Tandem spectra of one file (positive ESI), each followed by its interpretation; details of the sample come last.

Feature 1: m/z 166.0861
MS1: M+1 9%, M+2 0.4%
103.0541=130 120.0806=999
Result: Putatively Phenylalanine (C9H11NO2, [M+H]+): NC(Cc1ccccc1)C(=O)O Regioisomers cannot be ruled out by MS2. tR 0.5 min. Energy setting: 50.
Fragment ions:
m/z 120.0806 C8H10N+ (CH2O2 lost)
m/z 103.0541 C8H7+ (CH5NO2 lost)

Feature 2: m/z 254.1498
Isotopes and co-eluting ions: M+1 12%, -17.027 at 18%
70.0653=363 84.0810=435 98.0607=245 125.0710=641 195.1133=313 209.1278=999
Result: Composition C12H20N3O3+; not identified further. tR 0.5 min. Energy setting: 50.
Fragment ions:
m/z 209.1278 C11H17N2O2+ (CH3NO lost)
m/z 195.1133 C10H15N2O2+ (C2H5NO lost)
m/z 125.0710 C6H9N2O+
m/z 98.0607 C5H8NO+
m/z 84.0810 C5H10N+
m/z 70.0653 C4H8N+

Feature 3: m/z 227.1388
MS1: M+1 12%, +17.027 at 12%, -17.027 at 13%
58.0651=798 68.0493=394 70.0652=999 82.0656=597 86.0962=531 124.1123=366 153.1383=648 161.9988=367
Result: Best ion formula, uncertain: C11H19N2O3+. tR 0.5 min. Energy setting: 50.
Fragment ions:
m/z 153.1383 C9H17N2+ (C2H2O3 lost)
m/z 124.1123 C8H14N+
m/z 86.0962 C5H12N+
m/z 82.0656 C5H8N+
m/z 70.0652 C4H8N+
m/z 68.0493 C4H6N+
m/z 58.0651 C3H8N+

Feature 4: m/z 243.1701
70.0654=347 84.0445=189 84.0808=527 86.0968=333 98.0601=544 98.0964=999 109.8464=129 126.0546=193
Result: Composition C12H23N2O3+; not identified further. tR 0.5 min. Energy setting: 50.
Fragment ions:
m/z 126.0546 C6H8NO2+
m/z 98.0964 C6H12N+
m/z 98.0601 C5H8NO+
m/z 86.0968 C5H12N+
m/z 84.0808 C5H10N+
m/z 84.0445 C4H6NO+
m/z 70.0654 C4H8N+

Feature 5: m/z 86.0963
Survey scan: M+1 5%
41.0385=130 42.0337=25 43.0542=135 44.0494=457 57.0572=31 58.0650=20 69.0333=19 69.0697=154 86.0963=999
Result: Composition C5H12N+; not identified further. Possibly formed in the source. tR 0.5 min. Energy setting: 50.
Fragment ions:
m/z 86.0963 C5H12N+ (precursor)
m/z 69.0697 C5H9+ (NH3 lost)
m/z 58.0650 C3H8N+ (C2H4 lost)
m/z 44.0494 C2H6N+ (C3H6 lost)
m/z 43.0542 C3H7+ (C2H5N lost)
m/z 42.0337 C2H4N+ (C3H8 lost)
m/z 41.0385 C3H5+ (C2H7N lost)

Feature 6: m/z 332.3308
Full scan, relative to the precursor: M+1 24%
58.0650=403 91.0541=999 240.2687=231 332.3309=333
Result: Benzyl-dimethyl-tetradecylammonium, CCCCCCCCCCCCCC[N+](C)(C)Cc1ccccc1 or a close isomer (C23H42N, [M]+). Class: Benzene and substituted derivatives. tR 0.5 min. Energy setting: 50.
Fragment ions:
m/z 332.3309 C23H42N+ (precursor)
m/z 240.2687 C16H34N+ (C7H8 lost)
m/z 91.0541 C7H7+
m/z 58.0650 C3H8N+
Candidates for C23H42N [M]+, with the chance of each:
97% Benzyl-dimethyl-tetradecylammonium, CCCCCCCCCCCCCC[N+](C)(C)Cc1ccccc1
3% something else

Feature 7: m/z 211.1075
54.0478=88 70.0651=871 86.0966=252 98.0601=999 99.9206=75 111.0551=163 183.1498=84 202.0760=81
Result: Composition C10H15N2O3+; not identified further. tR 0.5 min. Energy setting: 50.
Fragment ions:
m/z 111.0551 C5H7N2O+
m/z 98.0601 C5H8NO+
m/z 86.0966 C5H12N+
m/z 70.0651 C4H8N+
Candidates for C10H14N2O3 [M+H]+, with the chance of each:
11% Cyclic-Pro-hyp, O=C1C2CC(O)CN2C(=O)C2CCCN12
89% something else

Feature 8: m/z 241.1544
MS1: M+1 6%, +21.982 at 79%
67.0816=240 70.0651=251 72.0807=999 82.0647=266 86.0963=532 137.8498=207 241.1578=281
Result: Composition C12H21N2O3+; not identified further. tR 0.5 min. Energy setting: 50.
Fragment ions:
m/z 86.0963 C5H12N+
m/z 82.0647 C5H8N+
m/z 72.0807 C4H10N+
m/z 70.0651 C4H8N+

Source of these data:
Organism or sample type: Escherichia coli
MS platform: Thermo Orbitrap Exploris 240
Strain: clinical isolate
Time: 4 h
Material: culture supernatant
Dose: 4x MIC
Title: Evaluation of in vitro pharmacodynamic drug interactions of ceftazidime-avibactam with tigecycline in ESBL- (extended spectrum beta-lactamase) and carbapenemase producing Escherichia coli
